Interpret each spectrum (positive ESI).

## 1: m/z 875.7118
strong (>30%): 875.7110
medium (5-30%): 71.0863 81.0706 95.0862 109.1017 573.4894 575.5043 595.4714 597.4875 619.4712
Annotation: Ion C55H96NaO6+, likely [M+Na]+ of C55H96O6; structure open. Likely class: Glycerolipids. Confidence 0.94. Elutes at 19.1 min. Energy setting: 27.5.
Annotated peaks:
875.7110: precursor
619.4712: C39H64NaO4+
597.4875: C37H66NaO4+
595.4714: C37H64NaO4+
109.1017: C8H13+
95.0862: C7H11+
81.0706: C6H9+
71.0863: C5H11+

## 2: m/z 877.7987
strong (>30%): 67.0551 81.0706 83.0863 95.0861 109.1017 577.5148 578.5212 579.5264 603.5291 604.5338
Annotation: The ion is C54H105N2O6+. Another ion of the same compound would help confirm this. Confidence 0.95. Elutes at 20.9 min. Energy setting: 27.5.
Annotated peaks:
604.5338: C38H70NO4+
109.1017: C8H13+
95.0861: C7H11+
83.0863: C6H11+
81.0706: C6H9+
67.0551: C5H7+

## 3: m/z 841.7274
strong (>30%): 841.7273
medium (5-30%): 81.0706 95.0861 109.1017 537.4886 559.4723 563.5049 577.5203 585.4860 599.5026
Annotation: Ion C52H98NaO6+, likely [M+Na]+ of C52H98O6; structure open. Likely class: Glycerolipids. Confidence 0.90. Elutes at 21.4 min. Energy setting: 27.5.
Annotated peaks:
841.7273: precursor
599.5026: C37H68NaO4+
559.4723: C34H64NaO4+
109.1017: C8H13+
95.0861: C7H11+
81.0706: C6H9+

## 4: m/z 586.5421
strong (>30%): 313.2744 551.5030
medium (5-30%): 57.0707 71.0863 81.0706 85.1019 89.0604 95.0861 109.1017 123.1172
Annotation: [M+NH4]+ of DG 16:0_16:0, C35H68O5 (rule-based lipid annotation). Elutes at 27.0 min. Energy setting: 27.5.
Annotated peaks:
313.2744: C19H37O3+
123.1172: C9H15+
109.1017: C8H13+
95.0861: C7H11+
85.1019: C6H13+
81.0706: C6H9+
71.0863: C5H11+
57.0707: C4H9+

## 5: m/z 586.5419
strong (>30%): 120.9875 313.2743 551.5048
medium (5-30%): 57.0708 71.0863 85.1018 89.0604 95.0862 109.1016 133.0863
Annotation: [M+NH4]+ of DG 16:0_16:0, C35H68O5 (rule-based lipid annotation). Elutes at 27.9 min. Energy setting: 27.5.
Annotated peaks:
551.5048: C35H67O4+
313.2743: C19H37O3+
109.1016: C8H13+
95.0862: C7H11+
85.1018: C6H13+
71.0863: C5H11+
57.0708: C4H9+

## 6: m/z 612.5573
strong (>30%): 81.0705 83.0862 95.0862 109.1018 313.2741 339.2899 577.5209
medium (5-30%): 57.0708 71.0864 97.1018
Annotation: The ion is C37H74NO5+. Likely class: Glycerolipids. Confidence 1.00. Elutes at 30.2 min. Energy setting: 27.5.
Annotated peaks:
577.5209: C37H69O4+
339.2899: C21H39O3+
313.2741: C19H37O3+
109.1018: C8H13+
97.1018: C7H13+
95.0862: C7H11+
83.0862: C6H11+
81.0705: C6H9+
71.0864: C5H11+
57.0708: C4H9+

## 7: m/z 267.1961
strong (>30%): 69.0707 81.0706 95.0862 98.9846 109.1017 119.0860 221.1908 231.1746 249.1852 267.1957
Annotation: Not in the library, but it fragments like b-Caryophyllene oxide (C=C1CCC2OC2(C)CCC2C1CC2(C)C) offset by +46.0055 = +CH2O2. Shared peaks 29, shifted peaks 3. That gives C16H26O3 ([M+H]+). The link is tentative. Elutes at 32.9 min. Energy setting: 27.5.
Annotated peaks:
267.1957: precursor
249.1852: C16H25O2+
221.1908: C15H25O+
119.0860: C9H11+
109.1017: C8H13+
95.0862: C7H11+
81.0706: C6H9+
69.0707: C5H9+

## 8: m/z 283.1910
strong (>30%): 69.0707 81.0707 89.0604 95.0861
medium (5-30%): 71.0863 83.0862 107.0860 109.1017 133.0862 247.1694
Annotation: Ion C16H27O4+, likely [M+H]+ of C16H26O4; structure open. Confidence 0.93. Elutes at 33.0 min. Energy setting: 27.5.
Ranked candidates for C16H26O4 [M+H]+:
4-(3,7-dimethyloctylidene)-3-methylpent-2-enedioic acid, CC(=CC(=O)O)C(=CCC(C)CCCC(C)C)C(=O)O (0.07)
not listed (0.93)
Annotated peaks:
247.1694: C16H23O2+
109.1017: C8H13+
107.0860: C8H11+
95.0861: C7H11+
83.0862: C6H11+
81.0707: C6H9+
71.0863: C5H11+
69.0707: C5H9+

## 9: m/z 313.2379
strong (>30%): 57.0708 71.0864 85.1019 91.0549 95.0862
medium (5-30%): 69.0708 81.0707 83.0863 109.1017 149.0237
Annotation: The ion is C18H33O4+. Confidence 0.94. Elutes at 33.5 min. Energy setting: 27.5.
Annotated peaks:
109.1017: C8H13+
95.0862: C7H11+
91.0549: C7H7+
85.1019: C6H13+
83.0863: C6H11+
81.0707: C6H9+
71.0864: C5H11+
69.0708: C5H9+
57.0708: C4H9+

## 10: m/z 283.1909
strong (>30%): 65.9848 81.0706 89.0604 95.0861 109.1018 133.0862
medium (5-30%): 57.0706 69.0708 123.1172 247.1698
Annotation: Ion C16H27O4+, likely [M+H]+ of C16H26O4; structure open. Confidence 0.91. Elutes at 33.9 min. Energy setting: 27.5.
Annotated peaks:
247.1698: C16H23O2+
123.1172: C9H15+
109.1018: C8H13+
95.0861: C7H11+
81.0706: C6H9+
69.0708: C5H9+
57.0706: C4H9+

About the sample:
Organism: Homo sapiens
MS platform: Thermo Q Exactive Orbitrap
Study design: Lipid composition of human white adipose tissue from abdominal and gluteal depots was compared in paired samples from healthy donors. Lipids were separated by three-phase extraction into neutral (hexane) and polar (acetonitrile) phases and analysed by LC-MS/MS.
Run details: clinical group: healthy; extract: acetonitrile phase (polar lipids); material: adipose tissue; extraction phase: ACN; chromatography: Reversed phase; Thermo Accucore C18 (150 x 2.1mm,2.6um)
Project: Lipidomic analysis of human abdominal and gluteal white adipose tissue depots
